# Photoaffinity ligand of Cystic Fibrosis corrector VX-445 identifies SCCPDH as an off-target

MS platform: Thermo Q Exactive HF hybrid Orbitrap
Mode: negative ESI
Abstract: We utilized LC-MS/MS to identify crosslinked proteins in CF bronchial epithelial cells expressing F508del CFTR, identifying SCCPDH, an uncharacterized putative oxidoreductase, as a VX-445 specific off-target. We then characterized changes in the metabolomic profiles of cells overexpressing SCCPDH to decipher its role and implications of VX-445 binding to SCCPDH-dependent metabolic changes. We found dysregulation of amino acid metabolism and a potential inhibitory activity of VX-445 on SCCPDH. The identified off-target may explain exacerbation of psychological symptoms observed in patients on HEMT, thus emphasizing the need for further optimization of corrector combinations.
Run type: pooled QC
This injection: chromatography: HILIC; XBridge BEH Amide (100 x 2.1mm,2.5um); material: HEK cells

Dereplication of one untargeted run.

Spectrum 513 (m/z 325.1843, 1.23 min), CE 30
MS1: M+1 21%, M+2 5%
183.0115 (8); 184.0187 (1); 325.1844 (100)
Likely formula C18H30O3S ([M-H]-, ion C18H29O3S-). Class: Benzene and substituted derivatives. (p = 1.00).
Fragment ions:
- m/z 183.0115 C8H7O3S-
- m/z 325.1844 C18H29O3S- precursor
Ranked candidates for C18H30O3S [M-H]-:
- 4-dodecan-3-ylbenzenesulfonic acid, CCCCCCCCCC(CC)c1ccc(S(=O)(=O)O)cc1 (0.17)
- 4-dodecan-6-ylbenzenesulfonic acid, CCCCCCC(CCCCC)c1ccc(S(=O)(=O)O)cc1 (0.12)
- 4-dodecan-2-ylbenzenesulfonic acid, CCCCCCCCCCC(C)c1ccc(S(=O)(=O)O)cc1 (0.06)
- Dodecylbenzenesulfonic acid, CCCCCCCCCCCCc1ccc(S(=O)(=O)O)cc1 (0.05)
- something else (0.60)

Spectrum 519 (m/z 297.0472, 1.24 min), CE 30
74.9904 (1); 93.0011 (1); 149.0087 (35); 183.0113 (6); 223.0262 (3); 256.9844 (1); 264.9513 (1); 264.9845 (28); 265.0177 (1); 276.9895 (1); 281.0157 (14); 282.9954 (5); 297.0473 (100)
Not annotated.

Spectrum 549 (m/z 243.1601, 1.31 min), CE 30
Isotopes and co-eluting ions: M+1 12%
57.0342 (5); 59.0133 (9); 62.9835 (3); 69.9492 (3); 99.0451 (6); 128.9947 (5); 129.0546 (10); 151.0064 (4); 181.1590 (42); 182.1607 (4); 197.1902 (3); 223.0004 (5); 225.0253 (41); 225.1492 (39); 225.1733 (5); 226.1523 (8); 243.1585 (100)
Composition C13H23O4-; not identified further. (p = 1.00).
Fragment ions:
- m/z 57.0342 C3H5O-
- m/z 59.0133 C2H3O2-
- m/z 99.0451 C5H7O2-
- m/z 129.0546 C6H9O3-
- m/z 181.1590 C12H21O-
- m/z 225.1492 C13H21O3-
- m/z 243.1585 C13H23O4- precursor
Ranked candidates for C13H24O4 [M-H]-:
- Brassylic acid, O=C(O)CCCCCCCCCCCC(=O)O (0.45)
- something else (0.55)

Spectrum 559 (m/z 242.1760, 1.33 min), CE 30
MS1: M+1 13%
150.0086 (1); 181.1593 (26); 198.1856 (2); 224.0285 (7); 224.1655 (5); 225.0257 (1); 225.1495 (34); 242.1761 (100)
Likely formula C13H25NO3 ([M-H]-, ion C13H24NO3-). Class: Fatty Acyls. (p = 0.99).
Fragment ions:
- m/z 181.1593 C12H21O-
- m/z 198.1856 C12H24NO-
- m/z 224.1655 C13H22NO2-
- m/z 225.1495 C13H21O3-
- m/z 242.1761 C13H24NO3- precursor
Ranked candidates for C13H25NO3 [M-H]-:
- 13-amino-13-oxotridecanoic acid, NC(=O)CCCCCCCCCCCC(=O)O (in silico) (0.17)
- something else (0.83)

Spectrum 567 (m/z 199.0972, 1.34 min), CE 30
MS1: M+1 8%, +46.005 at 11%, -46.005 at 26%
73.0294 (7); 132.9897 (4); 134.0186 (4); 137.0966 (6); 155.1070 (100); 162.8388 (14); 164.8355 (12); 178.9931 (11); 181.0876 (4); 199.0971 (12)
Composition C10H15O4-; not identified further. (p = 1.00).
Fragment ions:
- m/z 73.0294 C3H5O2-
- m/z 137.0966 C9H13O-
- m/z 155.1070 C9H15O2-
- m/z 199.0971 C10H15O4- precursor

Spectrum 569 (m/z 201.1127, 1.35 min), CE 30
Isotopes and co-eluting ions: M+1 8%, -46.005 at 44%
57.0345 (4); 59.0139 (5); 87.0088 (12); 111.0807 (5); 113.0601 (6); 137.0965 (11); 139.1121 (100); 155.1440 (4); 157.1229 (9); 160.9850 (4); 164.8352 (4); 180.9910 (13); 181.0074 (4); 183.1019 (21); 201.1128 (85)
Composition C10H17O4-; not identified further. (p = 0.92).
Fragment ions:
- m/z 59.0139 C2H3O2-
- m/z 87.0088 C3H3O3-
- m/z 111.0807 C7H11O-
- m/z 113.0601 C6H9O2-
- m/z 137.0965 C9H13O-
- m/z 139.1121 C9H15O-
- m/z 157.1229 C9H17O2-
- m/z 183.1019 C10H15O3-
- m/z 201.1128 C10H17O4- precursor

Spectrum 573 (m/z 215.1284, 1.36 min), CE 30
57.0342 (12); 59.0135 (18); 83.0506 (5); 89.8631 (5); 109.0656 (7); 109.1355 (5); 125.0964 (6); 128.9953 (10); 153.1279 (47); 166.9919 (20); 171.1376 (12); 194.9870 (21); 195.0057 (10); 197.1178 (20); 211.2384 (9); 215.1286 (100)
Likely formula C11H20O4 ([M-H]-, ion C11H19O4-). Class: Fatty Acyls. (p = 0.94).
Fragment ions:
- m/z 57.0342 C3H5O-
- m/z 59.0135 C2H3O2-
- m/z 83.0506 C5H7O-
- m/z 109.0656 C7H9O-
- m/z 125.0964 C8H13O-
- m/z 153.1279 C10H17O-
- m/z 171.1376 C10H19O2-
- m/z 197.1178 C11H17O3-
- m/z 215.1286 C11H19O4- precursor
Ranked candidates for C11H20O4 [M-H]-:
- Undecanedioic acid, O=C(O)CCCCCCCCCC(=O)O (0.24)
- something else (0.76)

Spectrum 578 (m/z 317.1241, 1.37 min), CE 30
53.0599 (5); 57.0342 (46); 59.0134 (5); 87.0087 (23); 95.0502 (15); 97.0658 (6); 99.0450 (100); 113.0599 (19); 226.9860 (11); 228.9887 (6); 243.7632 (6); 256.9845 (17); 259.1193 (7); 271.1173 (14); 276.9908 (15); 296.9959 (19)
Composition C14H21O8-; not identified further. (p = 0.92).
Fragment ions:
- m/z 57.0342 C3H5O-
- m/z 59.0134 C2H3O2-
- m/z 87.0087 C3H3O3-
- m/z 95.0502 C6H7O-
- m/z 97.0658 C6H9O-
- m/z 99.0450 C5H7O2-
- m/z 113.0599 C6H9O2-
- m/z 259.1193 C12H19O6-
- m/z 271.1173 C13H19O6-

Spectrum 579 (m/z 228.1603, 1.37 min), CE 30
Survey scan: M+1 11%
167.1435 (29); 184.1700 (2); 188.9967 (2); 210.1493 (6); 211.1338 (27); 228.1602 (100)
Likely formula C12H23NO3 ([M-H]-, ion C12H22NO3-). (p = 1.00).
Fragment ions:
- m/z 167.1435 C11H19O-
- m/z 184.1700 C11H22NO-
- m/z 210.1493 C12H20NO2-
- m/z 211.1338 C12H19O3-
- m/z 228.1602 C12H22NO3- precursor
Ranked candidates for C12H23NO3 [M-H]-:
- 12-amino-12-oxododecanoic acid, NC(=O)CCCCCCCCCCC(=O)O (in silico) (0.12)
- something else (0.88)

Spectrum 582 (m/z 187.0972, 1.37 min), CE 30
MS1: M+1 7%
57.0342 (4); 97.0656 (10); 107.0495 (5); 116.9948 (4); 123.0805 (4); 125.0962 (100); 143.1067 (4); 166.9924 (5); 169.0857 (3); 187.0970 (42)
Azelaic acid, O=C(O)CCCCCCCC(=O)O; C9H16O4, [M-H]-. No standard was run. Class: Fatty Acyls. (p = 0.90).
Fragment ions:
- m/z 97.0656 C6H9O-
- m/z 107.0495 C7H7O-
- m/z 123.0805 C8H11O-
- m/z 125.0962 C8H13O-
- m/z 187.0970 C9H15O4- precursor
Ranked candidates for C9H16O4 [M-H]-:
- Azelaic acid, O=C(O)CCCCCCCC(=O)O (0.90)
- something else (0.10)

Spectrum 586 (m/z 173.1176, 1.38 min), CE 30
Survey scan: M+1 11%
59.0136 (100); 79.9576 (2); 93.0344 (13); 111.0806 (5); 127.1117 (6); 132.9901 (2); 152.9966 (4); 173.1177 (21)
Precursor ion composition C9H17O3-; no structure assigned.
Fragment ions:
- m/z 59.0136 C2H3O2-
- m/z 93.0344 C6H5O-
- m/z 111.0806 C7H11O-
- m/z 127.1117 C8H15O-
- m/z 173.1177 C9H17O3- precursor

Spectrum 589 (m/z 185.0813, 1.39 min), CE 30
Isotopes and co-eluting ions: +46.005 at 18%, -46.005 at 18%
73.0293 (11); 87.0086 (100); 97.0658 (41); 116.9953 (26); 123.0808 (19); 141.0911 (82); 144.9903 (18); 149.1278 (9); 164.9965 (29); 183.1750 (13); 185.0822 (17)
Composition C9H13O4-; not identified further. (p = 1.00).
Fragment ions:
- m/z 73.0293 C3H5O2-
- m/z 87.0086 C3H3O3-
- m/z 97.0658 C6H9O-
- m/z 123.0808 C8H11O-
- m/z 141.0911 C8H13O2-
- m/z 185.0822 C9H13O4- precursor
